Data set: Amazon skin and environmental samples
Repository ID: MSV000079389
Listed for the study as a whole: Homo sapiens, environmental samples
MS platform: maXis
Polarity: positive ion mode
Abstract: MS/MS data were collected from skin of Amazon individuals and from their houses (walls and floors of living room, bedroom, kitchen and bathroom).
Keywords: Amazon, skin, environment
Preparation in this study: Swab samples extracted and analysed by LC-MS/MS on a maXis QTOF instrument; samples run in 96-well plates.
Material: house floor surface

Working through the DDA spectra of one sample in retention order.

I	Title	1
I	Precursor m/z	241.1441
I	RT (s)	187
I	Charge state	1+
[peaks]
99.0433 | 1.00 [C5H7O2+]
125.0958 | 0.84 [C8H13O+]
223.1339 | 0.64 [C13H19O3+]
241.1430 | 0.49 [C13H21O4+ (precursor)]
101.0604 | 0.35 [C5H9O2+]
181.1214 | 0.32 [C11H17O2+]
143.1068 | 0.31 [C8H15O2+]
123.0815 | 0.30 [C8H11O+]
141.0916 | 0.27 [C8H13O2+]
107.0847 | 0.27 [C8H11+]
165.0933 | 0.26
153.0920 | 0.26 [C9H13O2+]
225.1144 | 0.25
95.0838 | 0.24
207.1345 | 0.24
223.1763 | 0.19
151.1193 | 0.19
205.1637 | 0.19
Ion C13H21O4+, likely [M+H]+ of C13H20O4; structure open. (p = 0.71)

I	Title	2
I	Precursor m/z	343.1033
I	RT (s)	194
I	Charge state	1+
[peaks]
181.0502 | 1.00 [C9H9O4+]
182.0523 | 0.13
325.0916 | 0.12 [C15H17O8+]
343.1008 | 0.10 [C15H19O9+ (precursor)]
199.0602 | 0.08 [C9H11O5+]
137.0590 | 0.06 [C8H9O2+]
163.0752 | 0.06 [C10H11O2+]
145.0504 | 0.05 [C6H9O4+]
341.1931 | 0.05
295.1304 | 0.05
85.0294 | 0.04
123.0440 | 0.03
99.0462 | 0.03
123.0801 | 0.03
97.0279 | 0.03
95.0483 | 0.03
341.2676 | 0.03
125.0976 | 0.03
The ion is C15H19O9+. (p = 0.99)

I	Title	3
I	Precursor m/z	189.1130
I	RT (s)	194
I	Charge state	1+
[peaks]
189.1126 | 1.00 [C9H17O4+ (precursor)]
171.1026 | 0.72 [C9H15O3+]
125.0964 | 0.47 [C8H13O+]
97.1013 | 0.16 [C7H13+]
107.0854 | 0.14 [C8H11+]
172.1041 | 0.11
98.1047 | 0.07
130.0873 | 0.05
113.0960 | 0.04
153.0912 | 0.04 [C9H13O2+]
126.0985 | 0.03
139.9854 | 0.03
111.0797 | 0.03 [C7H11O+]
173.1183 | 0.03
95.0869 | 0.03
143.1087 | 0.03
147.0969 | 0.03
170.0740 | 0.02
Level 3: C9H16O4 | [M+H]+ | Azelaic acid or isomer | O=C(O)CCCCCCCC(=O)O Lipid shorthand: FA 9:1;O2.

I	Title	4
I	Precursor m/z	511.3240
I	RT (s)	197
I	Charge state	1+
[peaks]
267.1572 | 1.00 [C13H24NaO4+]
181.0493 | 0.13 [C9H9O4+]
268.1612 | 0.11
265.1402 | 0.04
343.0993 | 0.03
249.1489 | 0.03
199.0599 | 0.02
269.1646 | 0.02
The ion is C26H48NaO8+. (p = 0.98)

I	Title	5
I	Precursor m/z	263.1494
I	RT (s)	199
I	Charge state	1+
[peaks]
245.1382 | 1.00 [C12H21O5+]
227.1273 | 0.73 [C12H19O4+]
189.1123 | 0.44 [C9H17O4+]
125.0957 | 0.43 [C8H13O+]
227.1641 | 0.43
171.1015 | 0.39 [C9H15O3+]
97.1003 | 0.24 [C7H13+]
209.1546 | 0.20
246.1429 | 0.19
228.1299 | 0.17
205.0859 | 0.16
107.0852 | 0.11 [C8H11+]
247.1359 | 0.09
228.1709 | 0.09
190.0646 | 0.08
191.1490 | 0.08
143.1062 | 0.07 [C8H15O2+]
99.0456 | 0.06
Ion C12H23O6+, likely [M+H]+ of C12H22O6; structure open. (p = 0.95)

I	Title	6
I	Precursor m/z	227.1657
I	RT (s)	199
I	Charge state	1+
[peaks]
209.1544 | 1.00 [C13H21O2+]
227.1648 | 0.84 [C13H23O3+ (precursor)]
127.1124 | 0.63 [C8H15O+]
109.1015 | 0.28 [C8H13+]
191.1428 | 0.23 [C13H19O+]
151.1120 | 0.16 [C10H15O+]
210.1569 | 0.14
123.0807 | 0.11 [C8H11O+]
125.0966 | 0.11 [C8H13O+]
149.1325 | 0.09 [C11H17+]
173.1330 | 0.09 [C13H17+]
169.1237 | 0.08
99.0444 | 0.08 [C5H7O2+]
167.1440 | 0.07 [C11H19O+]
133.1010 | 0.06 [C10H13+]
127.0748 | 0.06 [C7H11O2+]
93.0708 | 0.05 [C7H9+]
128.1155 | 0.05
The ion is C13H23O3+. (p = 1.00)

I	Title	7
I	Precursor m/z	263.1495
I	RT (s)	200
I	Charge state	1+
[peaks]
245.1391 | 1.00 [C12H21O5+]
227.1278 | 1.00 [C12H19O4+]
125.0962 | 0.42 [C8H13O+]
171.1030 | 0.32
189.1129 | 0.30 [C9H17O4+]
227.1647 | 0.21
97.1014 | 0.20 [C7H13+]
246.1448 | 0.17
228.1311 | 0.12
205.0874 | 0.12
209.1532 | 0.12
107.0867 | 0.08
173.0584 | 0.06
217.0876 | 0.05
210.1565 | 0.05
83.0873 | 0.04
191.1456 | 0.04
172.1068 | 0.04
Ion C12H23O6+, likely [M+H]+ of C12H22O6; structure open. (p = 0.97)

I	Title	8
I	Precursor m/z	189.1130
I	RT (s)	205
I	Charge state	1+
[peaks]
189.1130 | 1.00 [C9H17O4+ (precursor)]
171.1021 | 0.70 [C9H15O3+]
125.0960 | 0.41 [C8H13O+]
97.1017 | 0.24 [C7H13+]
172.1042 | 0.08
143.1068 | 0.07 [C8H15O2+]
107.0862 | 0.06 [C8H11+]
153.0912 | 0.05 [C9H13O2+]
126.0999 | 0.04
98.1049 | 0.04
135.0806 | 0.03 [C9H11O+]
83.0865 | 0.02 [C6H11+]
101.0967 | 0.02 [C6H13O+]
Level 2: Azelaic acid | C9H16O4 | [M+H]+ | O=C(O)CCCCCCCC(=O)O In shorthand, FA 9:1;O2.

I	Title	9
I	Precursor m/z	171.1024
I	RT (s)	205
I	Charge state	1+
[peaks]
125.0966 | 1.00 [C8H13O+]
97.1010 | 0.61 [C7H13+]
107.0851 | 0.31 [C8H11+]
153.0924 | 0.29
171.1004 | 0.27 [C9H15O3+ (precursor)]
155.1058 | 0.15
83.0861 | 0.15 [C6H11+]
135.0814 | 0.15 [C9H11O+]
143.1059 | 0.13 [C8H15O2+]
126.0994 | 0.11
98.1049 | 0.09
109.0630 | 0.07
79.0521 | 0.07
93.0711 | 0.06
81.0707 | 0.06 [C6H9+]
87.0433 | 0.06 [C4H7O2+]
126.1211 | 0.05
154.0907 | 0.04
The ion is C9H15O3+. (p = 0.98)

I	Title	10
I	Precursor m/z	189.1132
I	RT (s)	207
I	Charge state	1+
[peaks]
189.1127 | 1.00 [C9H17O4+ (precursor)]
171.1022 | 0.77 [C9H15O3+]
125.0962 | 0.54 [C8H13O+]
97.1015 | 0.19 [C7H13+]
172.1048 | 0.07
107.0856 | 0.07 [C8H11+]
126.1012 | 0.05
143.1062 | 0.04 [C8H15O2+]
153.0915 | 0.04 [C9H13O2+]
135.0816 | 0.03
83.0843 | 0.03
98.1043 | 0.02
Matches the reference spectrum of Azelaic acid. Formula C9H16O4, ion [M+H]+, structure O=C(O)CCCCCCCC(=O)O.

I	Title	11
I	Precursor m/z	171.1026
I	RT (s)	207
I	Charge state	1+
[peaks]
125.0968 | 1.00 [C8H13O+]
97.1008 | 0.68 [C7H13+]
171.1017 | 0.48 [C9H15O3+ (precursor)]
83.0857 | 0.20 [C6H11+]
107.0863 | 0.19 [C8H11+]
153.0918 | 0.18 [C9H13O2+]
126.0973 | 0.18
155.1073 | 0.12
135.0815 | 0.09 [C9H11O+]
111.0809 | 0.07 [C7H11O+]
143.1072 | 0.06 [C8H15O2+]
148.0200 | 0.06
83.0491 | 0.06 [C5H7O+]
98.1030 | 0.05
144.1102 | 0.05
87.0463 | 0.04
85.0674 | 0.04
79.0564 | 0.04
The ion is C9H15O3+. (p = 0.98)

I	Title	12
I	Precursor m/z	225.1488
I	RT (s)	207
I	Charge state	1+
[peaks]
225.1481 | 1.00 [C13H21O3+ (precursor)]
207.1381 | 0.67 [C13H19O2+]
137.0969 | 0.27 [C9H13O+]
209.1546 | 0.25
99.0448 | 0.17 [C5H7O2+]
208.1414 | 0.14
214.1080 | 0.14
167.1057 | 0.13 [C10H15O2+]
149.0980 | 0.13
123.0809 | 0.12 [C8H11O+]
109.1001 | 0.11 [C8H13+]
181.1284 | 0.10
151.1143 | 0.10
189.1264 | 0.10 [C13H17O+]
127.1115 | 0.09 [C8H15O+]
119.0841 | 0.09
183.1470 | 0.08
111.0817 | 0.08
Ion C13H21O3+, likely [M+H]+ of C13H20O3; structure open. (p = 0.91)

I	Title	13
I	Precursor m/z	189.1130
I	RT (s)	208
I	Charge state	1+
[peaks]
189.1129 | 1.00 [C9H17O4+ (precursor)]
171.1022 | 0.69 [C9H15O3+]
125.0964 | 0.41 [C8H13O+]
97.1012 | 0.22 [C7H13+]
107.0856 | 0.09 [C8H11+]
172.1052 | 0.08
126.0997 | 0.06
143.1085 | 0.05
153.0914 | 0.05 [C9H13O2+]
108.0912 | 0.04
135.0796 | 0.04 [C9H11O+]
83.0854 | 0.04 [C6H11+]
98.1046 | 0.03
95.0488 | 0.03
101.0965 | 0.03 [C6H13O+]
99.0808 | 0.02
81.0700 | 0.02
93.0706 | 0.02 [C7H9+]
Level 2: Azelaic acid | C9H16O4 | [M+H]+ | C(CCCCC(=O)O)CCC(=O)O Lipid shorthand: FA 9:1;O2.

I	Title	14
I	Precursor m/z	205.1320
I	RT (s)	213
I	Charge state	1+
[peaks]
205.1317 | 1.00 [C10H18N2NaO+ (precursor)]
178.1202 | 0.12 [C9H17NNaO+]
196.1305 | 0.01
179.1232 | 0.01
130.0834 | 0.01
174.1739 | 0.01
169.0566 | 0.01
163.0774 | 0.01
172.0943 | 0.01
188.1141 | 0.01
The ion is C10H18N2NaO+. (p = 0.94)

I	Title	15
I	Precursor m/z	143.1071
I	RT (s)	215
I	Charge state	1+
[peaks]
125.0964 | 1.00 [C8H13O+]
143.1064 | 0.77 [C8H15O2+ (precursor)]
97.1003 | 0.30 [C7H13+]
107.0862 | 0.22 [C8H11+]
126.0999 | 0.17
83.0883 | 0.16
91.0602 | 0.08
97.0675 | 0.05
98.1014 | 0.05
97.9686 | 0.05
98.8916 | 0.04
Ion C8H15O2+, likely [M+H]+ of C8H14O2; structure open. (p = 0.96).
Chance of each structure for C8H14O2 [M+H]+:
- gamma-Octanolactone, CCCCC1CCC(=O)O1 5%
- 3,6-Octanedione, CCC(=O)CCC(=O)CC 4%
- 6-methylheptane-2,5-dione, CC(=O)CCC(=O)C(C)C 4%
- 3-methylheptane-2,6-dione, CC(=O)CCC(C)C(C)=O 3%
- 2,5-Octanedione, CCCC(=O)CCC(C)=O 3%
- not listed 81%

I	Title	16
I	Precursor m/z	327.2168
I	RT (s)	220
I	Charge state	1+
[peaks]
125.0957 | 1.00 [C8H13O+]
99.0437 | 0.79 [C5H7O2+]
291.1961 | 0.77 [C18H27O3+]
309.2051 | 0.73 [C18H29O4+]
143.1071 | 0.67 [C8H15O2+]
167.1072 | 0.58 [C10H15O2+]
273.1829 | 0.54
107.0854 | 0.53 [C8H11+]
293.1721 | 0.51
309.1720 | 0.49
153.0917 | 0.47 [C9H13O2+]
93.0689 | 0.45 [C7H9+]
327.2159 | 0.42 [C18H31O5+ (precursor)]
151.1137 | 0.39
109.0639 | 0.37 [C7H9O+]
127.0717 | 0.37
325.1999 | 0.34
85.0665 | 0.34
The ion is C18H31O5+. (p = 0.95)

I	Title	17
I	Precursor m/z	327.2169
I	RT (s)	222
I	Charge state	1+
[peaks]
125.0958 | 1.00 [C8H13O+]
99.0431 | 0.72 [C5H7O2+]
143.1074 | 0.71 [C8H15O2+]
291.1964 | 0.58 [C18H27O3+]
97.0642 | 0.55 [C6H9O+]
151.1114 | 0.52 [C10H15O+]
107.0860 | 0.50 [C8H11+]
309.2057 | 0.47 [C18H29O4+]
311.1833 | 0.46 [C17H27O5+]
127.0762 | 0.44 [C7H11O2+]
311.2166 | 0.42
83.0507 | 0.41
205.1257 | 0.40
273.1838 | 0.39 [C18H25O2+]
97.1007 | 0.36 [C7H13+]
310.2042 | 0.32
309.1715 | 0.31
123.0805 | 0.30 [C8H11O+]
Ion formula probably C18H31O5+. (p = 0.83)

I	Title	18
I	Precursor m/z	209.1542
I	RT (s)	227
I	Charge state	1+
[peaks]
209.1529 | 1.00 [C13H21O2+ (precursor)]
133.1011 | 0.37 [C10H13+]
153.0914 | 0.36 [C9H13O2+]
137.0959 | 0.29 [C9H13O+]
109.1011 | 0.21 [C8H13+]
151.1116 | 0.21 [C10H15O+]
193.1602 | 0.20
191.1440 | 0.20 [C13H19O+]
119.0871 | 0.17
99.0803 | 0.15 [C6H11O+]
135.1165 | 0.15 [C10H15+]
173.1320 | 0.14 [C13H17+]
149.1328 | 0.14 [C11H17+]
127.0744 | 0.13 [C7H11O2+]
121.1008 | 0.11 [C9H13+]
99.0437 | 0.10 [C5H7O2+]
165.1275 | 0.10 [C11H17O+]
107.0856 | 0.09 [C8H11+]
The ion is C13H21O2+. (p = 1.00)

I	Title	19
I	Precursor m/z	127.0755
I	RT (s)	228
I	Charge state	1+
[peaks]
127.0752 | 1.00 [C7H11O2+ (precursor)]
83.0485 | 0.33 [C5H7O+]
109.0655 | 0.13 [C7H9O+]
99.0839 | 0.10
109.0254 | 0.04
The ion is C7H11O2+. (p = 0.95)

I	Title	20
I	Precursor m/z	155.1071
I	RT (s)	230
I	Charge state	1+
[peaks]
155.1078 | 1.00 [C9H15O2+ (precursor)]
95.0854 | 0.42 [C7H11+]
137.0963 | 0.33 [C9H13O+]
109.1015 | 0.29 [C8H13+]
119.0868 | 0.15
113.0592 | 0.09 [C6H9O2+]
93.0704 | 0.09 [C7H9+]
127.1128 | 0.07 [C8H15O+]
99.0447 | 0.04 [C5H7O2+]
95.0467 | 0.04
101.0591 | 0.04 [C5H9O2+]
85.0295 | 0.03
138.0992 | 0.03
99.0812 | 0.03 [C6H11O+]
96.0906 | 0.03
109.0661 | 0.03
113.0954 | 0.03 [C7H13O+]
110.1043 | 0.02
The ion is C9H15O2+. (p = 1.00)

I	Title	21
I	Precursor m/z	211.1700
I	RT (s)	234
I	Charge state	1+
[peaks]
211.1701 | 1.00 [C13H23O2+ (precursor)]
109.1018 | 0.87 [C8H13+]
135.1170 | 0.85 [C10H15+]
175.1478 | 0.62 [C13H19+]
193.1586 | 0.56 [C13H21O+]
151.1482 | 0.42 [C11H19+]
119.0858 | 0.34
121.1009 | 0.29 [C9H13+]
133.1005 | 0.28 [C10H13+]
137.0973 | 0.24
93.0690 | 0.23 [C7H9+]
95.0866 | 0.23
107.0862 | 0.19 [C8H11+]
194.1651 | 0.18
176.1511 | 0.17
149.1329 | 0.16 [C11H17+]
123.1163 | 0.16 [C9H15+]
193.1214 | 0.15
The ion is C13H23O2+. (p = 1.00)

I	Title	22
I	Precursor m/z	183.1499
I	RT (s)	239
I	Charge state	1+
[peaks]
156.1389 | 1.00 [C9H18NO+]
183.1501 | 0.59 [C10H19N2O+ (precursor)]
157.1423 | 0.12
165.0913 | 0.08
93.0707 | 0.04
125.0610 | 0.03
165.1291 | 0.03
155.1026 | 0.03
123.0454 | 0.03
123.0797 | 0.02
119.0845 | 0.02
123.1172 | 0.02
Ion C10H19N2O+, likely [M+H]+ of C10H18N2O; structure open. (p = 0.93)

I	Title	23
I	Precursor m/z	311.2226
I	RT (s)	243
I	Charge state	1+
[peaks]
293.2107 | 1.00 [C18H29O3+]
211.1695 | 0.80 [C13H23O2+]
275.2007 | 0.45 [C18H27O2+]
311.2227 | 0.39 [C18H31O4+ (precursor)]
193.1581 | 0.38 [C13H21O+]
209.1175 | 0.36 [C12H17O3+]
165.1297 | 0.29
169.1225 | 0.26 [C10H17O2+]
127.1116 | 0.26 [C8H15O+]
125.0958 | 0.26 [C8H13O+]
295.1888 | 0.26 [C17H27O4+]
123.0804 | 0.24 [C8H11O+]
119.0852 | 0.21 [C9H11+]
155.1076 | 0.20 [C9H15O2+]
175.1492 | 0.17 [C13H19+]
189.1263 | 0.16
207.1380 | 0.16 [C13H19O2+]
212.1715 | 0.14
The ion is C18H31O4+. (p = 0.99)

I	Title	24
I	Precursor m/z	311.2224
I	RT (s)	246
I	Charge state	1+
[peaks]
293.2123 | 1.00 [C18H29O3+]
211.1698 | 0.95 [C13H23O2+]
311.2226 | 0.82 [C18H31O4+ (precursor)]
275.2026 | 0.46
295.1904 | 0.42 [C17H27O4+]
155.1064 | 0.41 [C9H15O2+]
125.0960 | 0.33 [C8H13O+]
127.1119 | 0.31 [C8H15O+]
294.2154 | 0.29
193.1603 | 0.27
209.1162 | 0.26 [C12H17O3+]
107.0850 | 0.22 [C8H11+]
169.1229 | 0.22 [C10H17O2+]
189.1280 | 0.20
123.0802 | 0.19 [C8H11O+]
257.1911 | 0.19 [C18H25O+]
309.2205 | 0.16
212.1745 | 0.15
The ion is C18H31O4+. (p = 0.99)

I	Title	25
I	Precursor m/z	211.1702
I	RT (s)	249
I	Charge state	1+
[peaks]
175.1473 | 1.00 [C13H19+]
99.0428 | 0.95
135.1172 | 0.88 [C10H15+]
193.1586 | 0.87 [C13H21O+]
211.1697 | 0.43 [C13H23O2+ (precursor)]
133.1011 | 0.39 [C10H13+]
193.1245 | 0.38
95.0851 | 0.32 [C7H11+]
153.1259 | 0.25
171.1019 | 0.23
93.0707 | 0.21 [C7H9+]
175.1077 | 0.20
109.1016 | 0.19 [C8H13+]
176.1456 | 0.18
101.0602 | 0.18 [C5H9O2+]
119.0864 | 0.17
136.1208 | 0.16
121.1019 | 0.16 [C9H13+]
The ion is C13H23O2+. (p = 0.93).
Chance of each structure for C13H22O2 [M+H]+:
- CC1CCC2COC(=O)CCC2(C)C1C 11%
- Octahydro-2,5,5,8a-tetramethyl-7H-1-benzopyran-7-one, CC1CCC2C(C)(C)CC(=O)CC2(C)O1 6%
- 2,6,6,10-tetramethyl-1-oxaspiro[4.5]dec-9-en-7-ol, CC1=CCC(O)C(C)(C)C12CCC(C)O2 3%
- not listed 80%

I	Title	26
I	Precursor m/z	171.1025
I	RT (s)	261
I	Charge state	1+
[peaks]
171.1019 | 1.00 [C9H15O3+ (precursor)]
107.0857 | 0.25 [C8H11+]
99.0441 | 0.21 [C5H7O2+]
111.0440 | 0.19 [C6H7O2+]
101.0230 | 0.16 [C4H5O3+]
125.0963 | 0.10 [C8H13O+]
135.0792 | 0.07
93.0688 | 0.06 [C7H9+]
83.0472 | 0.05
85.0652 | 0.05 [C5H9O+]
131.1070 | 0.05
153.0902 | 0.04 [C9H13O2+]
113.0955 | 0.04 [C7H13O+]
97.1015 | 0.04 [C7H13+]
143.1082 | 0.04
108.0890 | 0.03
81.0726 | 0.03
79.0542 | 0.03 [C6H7+]
Ion C9H15O3+, likely [M+H]+ of C9H14O3; structure open. (p = 0.93)

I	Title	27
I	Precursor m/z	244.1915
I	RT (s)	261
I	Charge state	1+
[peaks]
226.1811 | 1.00 [C13H24NO2+]
227.1839 | 0.35
244.1881 | 0.19 [C13H26NO3+ (precursor)]
163.1472 | 0.13 [C12H19+]
225.1519 | 0.12
180.1734 | 0.11
209.1560 | 0.11
185.1557 | 0.11
207.1404 | 0.11
149.0953 | 0.10 [C10H13O+]
205.1297 | 0.10
211.1284 | 0.10
137.0936 | 0.10
173.1347 | 0.09
225.1826 | 0.09
173.0922 | 0.08
95.0854 | 0.08 [C7H11+]
140.0466 | 0.08
Ion C13H26NO3+, likely [M+H]+ of C13H25NO3; structure open. (p = 0.91).
Chance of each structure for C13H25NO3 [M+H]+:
- N-Undecanoylglycine, CCCCCCCCCCC(=O)NCC(=O)O 34%
- not listed 66%

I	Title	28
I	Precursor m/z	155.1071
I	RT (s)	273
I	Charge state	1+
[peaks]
109.1012 | 1.00 [C8H13+]
137.0970 | 0.43 [C9H13O+]
155.1076 | 0.36 [C9H15O2+ (precursor)]
95.0856 | 0.12 [C7H11+]
95.0488 | 0.12 [C6H7O+]
110.1053 | 0.12
101.0602 | 0.09 [C5H9O2+]
137.0629 | 0.08
92.1008 | 0.07
111.1195 | 0.07
111.0860 | 0.07
119.0870 | 0.06
109.0649 | 0.06 [C7H9O+]
102.0619 | 0.06
127.1095 | 0.05
83.0836 | 0.05
87.0809 | 0.04 [C5H11O+]
Ion C9H15O2+, likely [M+H]+ of C9H14O2; structure open. (p = 0.94).
Chance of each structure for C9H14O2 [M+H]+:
- 2-nonen-4-olide, CCCCCC1C=CC(=O)O1 43%
- 2-butan-2-yl-2,3-dihydropyran-6-one, CCC(C)C1CC=CC(=O)O1 5%
- 2-butyl-3-methyl-2H-furan-5-one, CCCCC1OC(=O)C=C1C 3%
- not listed 49%

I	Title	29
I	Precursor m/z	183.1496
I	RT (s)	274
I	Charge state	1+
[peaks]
156.1378 | 1.00 [C9H18NO+]
183.1494 | 0.93 [C10H19N2O+ (precursor)]
157.1397 | 0.20
167.1092 | 0.12
123.0807 | 0.10 [C8H11O+]
165.0886 | 0.09
166.0953 | 0.09
165.1248 | 0.08
99.0802 | 0.08 [C6H11O+]
149.0612 | 0.07
109.1044 | 0.07
125.0642 | 0.07
134.0563 | 0.07
112.0393 | 0.07
159.0634 | 0.07
85.0660 | 0.06
136.0733 | 0.06
155.1071 | 0.06
Ion C10H19N2O+, likely [M+H]+ of C10H18N2O; structure open. (p = 0.91)
